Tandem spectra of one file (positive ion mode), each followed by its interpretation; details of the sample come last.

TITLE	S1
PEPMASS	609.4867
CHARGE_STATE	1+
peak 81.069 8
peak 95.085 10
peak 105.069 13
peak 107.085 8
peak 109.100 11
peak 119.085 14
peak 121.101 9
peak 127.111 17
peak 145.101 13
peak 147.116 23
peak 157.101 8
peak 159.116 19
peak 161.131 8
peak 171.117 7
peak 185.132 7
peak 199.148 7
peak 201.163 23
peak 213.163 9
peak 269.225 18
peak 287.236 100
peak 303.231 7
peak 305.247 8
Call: Ion formula C40H65O4+; adduct and structure open. Likely class: Prenol lipids. RT = 800 s.
Assigned peaks: m/z 305.247 C20H33O2+; m/z 303.231 C20H31O2+; m/z 287.236 C20H31O+; m/z 269.225 C20H29+; m/z 213.163 C16H21+; m/z 201.163 C15H21+; m/z 161.131 C12H17+; m/z 119.085 C9H11+; m/z 109.100 C8H13+; m/z 107.085 C8H11+; m/z 105.069 C8H9+; m/z 95.085 C7H11+; m/z 81.069 C6H9+

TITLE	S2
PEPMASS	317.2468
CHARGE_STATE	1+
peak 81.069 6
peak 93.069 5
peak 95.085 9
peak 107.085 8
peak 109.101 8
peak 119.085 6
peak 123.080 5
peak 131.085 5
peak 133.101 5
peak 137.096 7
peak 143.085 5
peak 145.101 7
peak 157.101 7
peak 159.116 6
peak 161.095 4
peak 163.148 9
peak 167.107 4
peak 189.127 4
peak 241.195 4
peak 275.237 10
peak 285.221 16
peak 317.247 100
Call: Likely formula C21H32O2 ([M+H]+, ion C21H33O2+). RT = 804 s.
Assigned peaks: m/z 317.247 precursor; m/z 285.221 C20H29O+ (CH4O lost); m/z 275.237 C19H31O+ (C2H2O lost); m/z 241.195 C18H25+ (C3H8O2 lost); m/z 189.127 C13H17O+; m/z 167.107 C10H15O2+; m/z 163.148 C12H19+; m/z 161.095 C11H13O+; m/z 137.096 C9H13O+; m/z 123.080 C8H11O+; m/z 119.085 C9H11+; m/z 109.101 C8H13+; m/z 107.085 C8H11+; m/z 95.085 C7H11+; m/z 93.069 C7H9+; m/z 81.069 C6H9+

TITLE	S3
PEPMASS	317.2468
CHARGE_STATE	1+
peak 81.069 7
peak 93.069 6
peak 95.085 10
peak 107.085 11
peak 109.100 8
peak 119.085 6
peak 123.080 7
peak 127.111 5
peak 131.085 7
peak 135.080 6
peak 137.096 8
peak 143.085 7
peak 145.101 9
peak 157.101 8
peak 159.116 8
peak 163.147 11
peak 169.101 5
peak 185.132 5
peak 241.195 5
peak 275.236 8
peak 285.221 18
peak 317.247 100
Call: Likely formula C21H32O2 ([M+H]+, ion C21H33O2+). RT = 799 s.
Assigned peaks: m/z 317.247 precursor; m/z 285.221 C20H29O+ (CH4O lost); m/z 275.236 C19H31O+ (C2H2O lost); m/z 241.195 C18H25+ (C3H8O2 lost); m/z 163.147 C12H19+; m/z 137.096 C9H13O+; m/z 135.080 C9H11O+; m/z 123.080 C8H11O+; m/z 119.085 C9H11+; m/z 109.100 C8H13+; m/z 107.085 C8H11+; m/z 95.085 C7H11+; m/z 93.069 C7H9+; m/z 81.069 C6H9+

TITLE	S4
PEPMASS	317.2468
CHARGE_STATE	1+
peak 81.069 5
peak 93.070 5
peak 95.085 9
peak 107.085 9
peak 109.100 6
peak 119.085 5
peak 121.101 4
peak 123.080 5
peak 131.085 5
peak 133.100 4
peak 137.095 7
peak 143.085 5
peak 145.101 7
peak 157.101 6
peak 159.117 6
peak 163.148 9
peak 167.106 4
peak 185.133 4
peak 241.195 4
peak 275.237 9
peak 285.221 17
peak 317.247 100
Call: Likely formula C21H32O2 ([M+H]+, ion C21H33O2+). RT = 801 s.
Assigned peaks: m/z 317.247 precursor; m/z 285.221 C20H29O+ (CH4O lost); m/z 275.237 C19H31O+ (C2H2O lost); m/z 241.195 C18H25+ (C3H8O2 lost); m/z 167.106 C10H15O2+; m/z 163.148 C12H19+; m/z 137.095 C9H13O+; m/z 123.080 C8H11O+; m/z 119.085 C9H11+; m/z 109.100 C8H13+; m/z 107.085 C8H11+; m/z 95.085 C7H11+; m/z 93.070 C7H9+; m/z 81.069 C6H9+

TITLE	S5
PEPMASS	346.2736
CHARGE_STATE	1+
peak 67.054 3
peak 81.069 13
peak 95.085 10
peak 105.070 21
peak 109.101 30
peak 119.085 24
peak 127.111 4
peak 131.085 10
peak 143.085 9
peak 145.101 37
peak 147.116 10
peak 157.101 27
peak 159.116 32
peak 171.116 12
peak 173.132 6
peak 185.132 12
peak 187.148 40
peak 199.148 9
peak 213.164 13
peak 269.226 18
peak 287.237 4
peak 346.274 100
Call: Ion formula C22H36NO2+; adduct and structure open. RT = 811 s.
Assigned peaks: m/z 346.274 precursor; m/z 287.237 C20H31O+ (C2H5NO lost); m/z 269.226 C20H29+ (C2H7NO2 lost); m/z 213.164 C16H21+; m/z 119.085 C9H11+; m/z 109.101 C8H13+; m/z 105.070 C8H9+; m/z 95.085 C7H11+; m/z 81.069 C6H9+; m/z 67.054 C5H7+

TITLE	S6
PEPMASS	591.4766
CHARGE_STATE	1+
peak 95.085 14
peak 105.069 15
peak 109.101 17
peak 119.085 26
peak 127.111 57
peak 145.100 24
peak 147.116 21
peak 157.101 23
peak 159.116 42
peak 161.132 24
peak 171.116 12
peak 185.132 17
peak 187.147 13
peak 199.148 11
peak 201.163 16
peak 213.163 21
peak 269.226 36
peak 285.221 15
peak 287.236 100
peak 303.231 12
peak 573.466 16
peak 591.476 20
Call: Ion formula C40H63O3+; adduct and structure open. Another ion of the same compound would help confirm this. RT = 809 s.
Assigned peaks: m/z 591.476 precursor; m/z 573.466 C40H61O2+ (H2O lost); m/z 303.231 C20H31O2+; m/z 287.236 C20H31O+; m/z 285.221 C20H29O+; m/z 269.226 C20H29+; m/z 213.163 C16H21+; m/z 201.163 C15H21+; m/z 161.132 C12H17+; m/z 119.085 C9H11+; m/z 109.101 C8H13+; m/z 105.069 C8H9+; m/z 95.085 C7H11+

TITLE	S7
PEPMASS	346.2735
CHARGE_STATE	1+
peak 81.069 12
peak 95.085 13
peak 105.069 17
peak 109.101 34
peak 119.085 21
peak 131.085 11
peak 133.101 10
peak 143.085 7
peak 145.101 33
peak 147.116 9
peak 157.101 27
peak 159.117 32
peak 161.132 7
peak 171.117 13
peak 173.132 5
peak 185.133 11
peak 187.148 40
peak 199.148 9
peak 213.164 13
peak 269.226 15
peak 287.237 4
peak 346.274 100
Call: Ion formula C22H36NO2+; adduct and structure open. RT = 812 s.
Assigned peaks: m/z 346.274 precursor; m/z 287.237 C20H31O+ (C2H5NO lost); m/z 269.226 C20H29+ (C2H7NO2 lost); m/z 213.164 C16H21+; m/z 161.132 C12H17+; m/z 119.085 C9H11+; m/z 109.101 C8H13+; m/z 105.069 C8H9+; m/z 95.085 C7H11+; m/z 81.069 C6H9+

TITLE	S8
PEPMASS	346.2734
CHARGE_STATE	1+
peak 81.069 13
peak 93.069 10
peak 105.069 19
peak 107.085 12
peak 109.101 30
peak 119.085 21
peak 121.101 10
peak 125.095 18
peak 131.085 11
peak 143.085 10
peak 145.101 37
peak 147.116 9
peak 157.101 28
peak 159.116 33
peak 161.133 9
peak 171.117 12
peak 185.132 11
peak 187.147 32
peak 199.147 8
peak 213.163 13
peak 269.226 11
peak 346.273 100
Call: Ion formula C22H36NO2+; adduct and structure open. RT = 800 s.
Assigned peaks: m/z 346.273 precursor; m/z 269.226 C20H29+ (C2H7NO2 lost); m/z 213.163 C16H21+; m/z 161.133 C12H17+; m/z 125.095 C8H13O+; m/z 119.085 C9H11+; m/z 109.101 C8H13+; m/z 107.085 C8H11+; m/z 105.069 C8H9+; m/z 93.069 C7H9+; m/z 81.069 C6H9+

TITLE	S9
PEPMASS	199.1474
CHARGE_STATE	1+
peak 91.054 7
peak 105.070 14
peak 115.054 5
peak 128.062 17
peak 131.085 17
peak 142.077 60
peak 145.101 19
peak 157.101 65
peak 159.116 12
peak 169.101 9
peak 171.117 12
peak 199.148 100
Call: Ion formula C15H19+; adduct and structure open. RT = 811 s.
Assigned peaks: m/z 142.077 C11H10+•; m/z 128.062 C10H8+•; m/z 115.054 C9H7+ (C6H12 lost); m/z 105.070 C8H9+ (C7H10 lost); m/z 91.054 C7H7+

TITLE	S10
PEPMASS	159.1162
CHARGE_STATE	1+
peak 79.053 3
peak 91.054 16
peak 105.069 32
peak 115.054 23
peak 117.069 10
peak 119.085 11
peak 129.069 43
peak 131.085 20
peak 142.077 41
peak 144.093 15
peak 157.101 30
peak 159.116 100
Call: Ion formula probably C12H15+. RT = 808 s.
Assigned peaks: m/z 144.093 C11H12+•; m/z 129.069 C10H9+ (C2H6 lost); m/z 119.085 C9H11+ (C3H4 lost); m/z 117.069 C9H9+ (C3H6 lost); m/z 115.054 C9H7+ (C3H8 lost); m/z 105.069 C8H9+ (C4H6 lost); m/z 91.054 C7H7+ (C5H8 lost); m/z 79.053 C6H7+ (C6H8 lost)

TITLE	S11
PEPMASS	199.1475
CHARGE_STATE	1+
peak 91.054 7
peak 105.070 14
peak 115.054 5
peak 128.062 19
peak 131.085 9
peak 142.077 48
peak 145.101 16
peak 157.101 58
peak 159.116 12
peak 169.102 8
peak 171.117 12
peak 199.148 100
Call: Ion formula C15H19+; adduct and structure open. RT = 808 s.
Assigned peaks: m/z 142.077 C11H10+•; m/z 128.062 C10H8+•; m/z 115.054 C9H7+ (C6H12 lost); m/z 105.070 C8H9+ (C7H10 lost); m/z 91.054 C7H7+

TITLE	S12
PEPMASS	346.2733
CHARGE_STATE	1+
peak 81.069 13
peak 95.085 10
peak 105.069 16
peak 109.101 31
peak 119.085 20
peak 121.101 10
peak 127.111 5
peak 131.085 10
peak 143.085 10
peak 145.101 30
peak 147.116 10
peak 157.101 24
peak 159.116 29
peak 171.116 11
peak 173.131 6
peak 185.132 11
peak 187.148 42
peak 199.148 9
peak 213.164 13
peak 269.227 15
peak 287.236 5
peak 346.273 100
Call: Ion formula C22H36NO2+; adduct and structure open. RT = 810 s.
Assigned peaks: m/z 346.273 precursor; m/z 287.236 C20H31O+ (C2H5NO lost); m/z 213.164 C16H21+; m/z 119.085 C9H11+; m/z 109.101 C8H13+; m/z 105.069 C8H9+; m/z 95.085 C7H11+; m/z 81.069 C6H9+

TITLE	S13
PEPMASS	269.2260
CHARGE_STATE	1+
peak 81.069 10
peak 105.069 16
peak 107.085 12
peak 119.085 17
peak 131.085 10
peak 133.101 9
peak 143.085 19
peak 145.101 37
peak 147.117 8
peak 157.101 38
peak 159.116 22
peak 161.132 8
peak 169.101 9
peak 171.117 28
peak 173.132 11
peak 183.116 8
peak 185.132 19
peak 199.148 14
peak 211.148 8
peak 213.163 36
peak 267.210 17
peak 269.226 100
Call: Ion formula C20H29+; adduct and structure open. RT = 797 s.
Assigned peaks: m/z 269.226 precursor; m/z 213.163 C16H21+ (C4H8 lost); m/z 161.132 C12H17+; m/z 119.085 C9H11+; m/z 107.085 C8H11+; m/z 105.069 C8H9+; m/z 81.069 C6H9+

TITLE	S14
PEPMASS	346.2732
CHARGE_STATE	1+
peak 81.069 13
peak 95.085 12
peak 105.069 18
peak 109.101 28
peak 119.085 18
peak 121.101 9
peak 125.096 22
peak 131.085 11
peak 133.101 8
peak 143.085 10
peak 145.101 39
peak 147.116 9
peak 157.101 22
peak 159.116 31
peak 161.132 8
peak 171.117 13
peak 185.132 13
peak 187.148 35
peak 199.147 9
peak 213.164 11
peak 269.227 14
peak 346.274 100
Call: Ion formula C22H36NO2+; adduct and structure open. RT = 801 s.
Assigned peaks: m/z 346.274 precursor; m/z 213.164 C16H21+; m/z 161.132 C12H17+; m/z 125.096 C8H13O+; m/z 119.085 C9H11+; m/z 109.101 C8H13+; m/z 105.069 C8H9+; m/z 95.085 C7H11+; m/z 81.069 C6H9+

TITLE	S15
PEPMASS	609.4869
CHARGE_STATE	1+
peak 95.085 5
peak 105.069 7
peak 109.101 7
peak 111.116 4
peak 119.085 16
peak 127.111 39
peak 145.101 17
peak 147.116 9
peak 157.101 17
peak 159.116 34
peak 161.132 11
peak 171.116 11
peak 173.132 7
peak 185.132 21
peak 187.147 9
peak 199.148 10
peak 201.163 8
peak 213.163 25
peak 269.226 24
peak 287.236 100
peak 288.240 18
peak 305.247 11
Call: Ion formula C40H65O4+; adduct and structure open. Likely class: Prenol lipids. RT = 807 s.
Assigned peaks: m/z 305.247 C20H33O2+; m/z 287.236 C20H31O+; m/z 269.226 C20H29+; m/z 213.163 C16H21+; m/z 201.163 C15H21+; m/z 161.132 C12H17+; m/z 119.085 C9H11+; m/z 109.101 C8H13+; m/z 105.069 C8H9+; m/z 95.085 C7H11+

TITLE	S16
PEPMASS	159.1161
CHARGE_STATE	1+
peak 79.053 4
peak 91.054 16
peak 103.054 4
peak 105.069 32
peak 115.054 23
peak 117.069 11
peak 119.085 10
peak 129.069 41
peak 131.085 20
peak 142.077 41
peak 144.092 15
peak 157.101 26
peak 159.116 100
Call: Ion formula probably C12H15+. RT = 807 s.
Assigned peaks: m/z 144.092 C11H12+•; m/z 129.069 C10H9+ (C2H6 lost); m/z 119.085 C9H11+ (C3H4 lost); m/z 117.069 C9H9+ (C3H6 lost); m/z 115.054 C9H7+ (C3H8 lost); m/z 105.069 C8H9+ (C4H6 lost); m/z 103.054 C8H7+ (C4H8 lost); m/z 91.054 C7H7+ (C5H8 lost); m/z 79.053 C6H7+ (C6H8 lost)

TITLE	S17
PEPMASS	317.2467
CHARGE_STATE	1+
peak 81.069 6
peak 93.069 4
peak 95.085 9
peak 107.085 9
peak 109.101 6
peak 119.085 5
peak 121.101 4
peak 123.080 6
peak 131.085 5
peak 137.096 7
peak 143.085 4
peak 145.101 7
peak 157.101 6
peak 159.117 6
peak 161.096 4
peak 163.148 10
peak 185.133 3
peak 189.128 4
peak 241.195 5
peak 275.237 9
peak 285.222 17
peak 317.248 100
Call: Likely formula C21H32O2 ([M+H]+, ion C21H33O2+). RT = 802 s.
Assigned peaks: m/z 317.248 precursor; m/z 285.222 C20H29O+ (CH4O lost); m/z 275.237 C19H31O+ (C2H2O lost); m/z 241.195 C18H25+ (C3H8O2 lost); m/z 189.128 C13H17O+; m/z 163.148 C12H19+; m/z 161.096 C11H13O+; m/z 137.096 C9H13O+; m/z 123.080 C8H11O+; m/z 119.085 C9H11+; m/z 109.101 C8H13+; m/z 107.085 C8H11+; m/z 95.085 C7H11+; m/z 93.069 C7H9+; m/z 81.069 C6H9+

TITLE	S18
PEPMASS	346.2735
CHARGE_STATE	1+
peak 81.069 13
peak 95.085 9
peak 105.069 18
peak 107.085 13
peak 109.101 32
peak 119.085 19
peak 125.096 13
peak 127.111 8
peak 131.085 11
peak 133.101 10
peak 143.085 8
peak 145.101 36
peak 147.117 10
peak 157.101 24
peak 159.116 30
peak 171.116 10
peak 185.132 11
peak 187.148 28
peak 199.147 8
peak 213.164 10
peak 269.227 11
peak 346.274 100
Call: Ion formula C22H36NO2+; adduct and structure open. RT = 799 s.
Assigned peaks: m/z 346.274 precursor; m/z 269.227 C20H29+ (C2H7NO2 lost); m/z 213.164 C16H21+; m/z 125.096 C8H13O+; m/z 119.085 C9H11+; m/z 109.101 C8H13+; m/z 107.085 C8H11+; m/z 105.069 C8H9+; m/z 95.085 C7H11+; m/z 81.069 C6H9+

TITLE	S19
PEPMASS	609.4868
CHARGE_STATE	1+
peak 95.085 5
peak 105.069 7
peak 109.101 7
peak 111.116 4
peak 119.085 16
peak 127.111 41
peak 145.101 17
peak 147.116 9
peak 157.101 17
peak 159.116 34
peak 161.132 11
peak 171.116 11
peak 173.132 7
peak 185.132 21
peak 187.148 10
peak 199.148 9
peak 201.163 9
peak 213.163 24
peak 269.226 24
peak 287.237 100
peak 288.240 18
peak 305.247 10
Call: Ion formula C40H65O4+; adduct and structure open. Likely class: Prenol lipids. RT = 808 s.
Assigned peaks: m/z 305.247 C20H33O2+; m/z 287.237 C20H31O+; m/z 269.226 C20H29+; m/z 213.163 C16H21+; m/z 201.163 C15H21+; m/z 161.132 C12H17+; m/z 119.085 C9H11+; m/z 109.101 C8H13+; m/z 105.069 C8H9+; m/z 95.085 C7H11+

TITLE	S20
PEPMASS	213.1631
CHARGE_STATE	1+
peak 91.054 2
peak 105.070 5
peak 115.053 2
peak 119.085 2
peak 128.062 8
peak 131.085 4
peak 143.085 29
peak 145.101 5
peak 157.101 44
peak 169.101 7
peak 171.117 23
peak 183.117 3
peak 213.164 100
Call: Ion formula C16H21+; adduct and structure open. RT = 812 s.
Assigned peaks: m/z 213.164 precursor; m/z 128.062 C10H8+•; m/z 119.085 C9H11+ (C7H10 lost); m/z 115.053 C9H7+ (C7H14 lost); m/z 105.070 C8H9+

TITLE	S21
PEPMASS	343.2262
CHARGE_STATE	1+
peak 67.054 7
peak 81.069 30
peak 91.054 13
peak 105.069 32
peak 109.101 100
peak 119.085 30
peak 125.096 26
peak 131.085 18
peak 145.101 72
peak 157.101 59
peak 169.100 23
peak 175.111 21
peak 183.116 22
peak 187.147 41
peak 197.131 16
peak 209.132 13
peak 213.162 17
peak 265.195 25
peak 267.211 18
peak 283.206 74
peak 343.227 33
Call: Ion formula C22H31O3+; adduct and structure open. RT = 799 s.
Assigned peaks: m/z 343.227 precursor; m/z 283.206 C20H27O+ (C2H4O2 lost); m/z 267.211 C20H27+ (C2H4O3 lost); m/z 265.195 C20H25+ (C2H6O3 lost); m/z 213.162 C16H21+; m/z 209.132 C16H17+; m/z 175.111 C12H15O+; m/z 125.096 C8H13O+; m/z 119.085 C9H11+; m/z 109.101 C8H13+; m/z 105.069 C8H9+; m/z 91.054 C7H7+; m/z 81.069 C6H9+; m/z 67.054 C5H7+

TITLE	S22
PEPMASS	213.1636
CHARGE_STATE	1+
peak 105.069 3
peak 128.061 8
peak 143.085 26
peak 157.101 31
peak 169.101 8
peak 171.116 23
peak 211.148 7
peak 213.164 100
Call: Ion formula C16H21+; adduct and structure open. RT = 796 s.
Assigned peaks: m/z 213.164 precursor; m/z 128.061 C10H8+•; m/z 105.069 C8H9+

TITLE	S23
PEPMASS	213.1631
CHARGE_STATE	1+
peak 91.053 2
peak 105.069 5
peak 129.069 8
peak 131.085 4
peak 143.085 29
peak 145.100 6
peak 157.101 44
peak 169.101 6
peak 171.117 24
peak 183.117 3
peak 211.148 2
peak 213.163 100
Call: Ion formula C16H21+; adduct and structure open. RT = 810 s.
Assigned peaks: m/z 213.163 precursor; m/z 129.069 C10H9+ (C6H12 lost); m/z 105.069 C8H9+

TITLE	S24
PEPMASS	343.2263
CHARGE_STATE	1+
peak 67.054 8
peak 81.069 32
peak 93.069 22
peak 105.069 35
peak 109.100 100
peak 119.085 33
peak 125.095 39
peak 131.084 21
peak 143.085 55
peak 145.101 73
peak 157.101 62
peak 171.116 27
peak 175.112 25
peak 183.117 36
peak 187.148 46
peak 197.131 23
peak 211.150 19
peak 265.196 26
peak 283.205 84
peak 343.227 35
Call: Ion formula C22H31O3+; adduct and structure open. RT = 800 s.
Assigned peaks: m/z 343.227 precursor; m/z 283.205 C20H27O+ (C2H4O2 lost); m/z 175.112 C12H15O+; m/z 119.085 C9H11+; m/z 109.100 C8H13+; m/z 105.069 C8H9+; m/z 81.069 C6H9+; m/z 67.054 C5H7+

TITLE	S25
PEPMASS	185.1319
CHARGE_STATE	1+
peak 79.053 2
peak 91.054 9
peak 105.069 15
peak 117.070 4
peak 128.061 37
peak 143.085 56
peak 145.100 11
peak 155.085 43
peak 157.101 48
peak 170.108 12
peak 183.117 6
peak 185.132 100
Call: Ion formula C14H17+; adduct and structure open. Co-elutes with S19, which gives this ion as a fragment: possibly formed in the source. RT = 808 s.
Assigned peaks: m/z 170.108 C13H14+•; m/z 155.085 C12H11+ (C2H6 lost); m/z 128.061 C10H8+•; m/z 117.070 C9H9+ (C5H8 lost); m/z 105.069 C8H9+ (C6H8 lost); m/z 91.054 C7H7+ (C7H10 lost); m/z 79.053 C6H7+

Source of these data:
Sample origin: Dictyota pinnatifida
Acquired on: impact II
Preparation in this study: Organic extracts (MeOH; BuOH and EtOAc fractions of Dichothrix) analyzed by LC-MS/MS on a Bruker impact II.
Project: Sea Urchin Feeding studies
Repository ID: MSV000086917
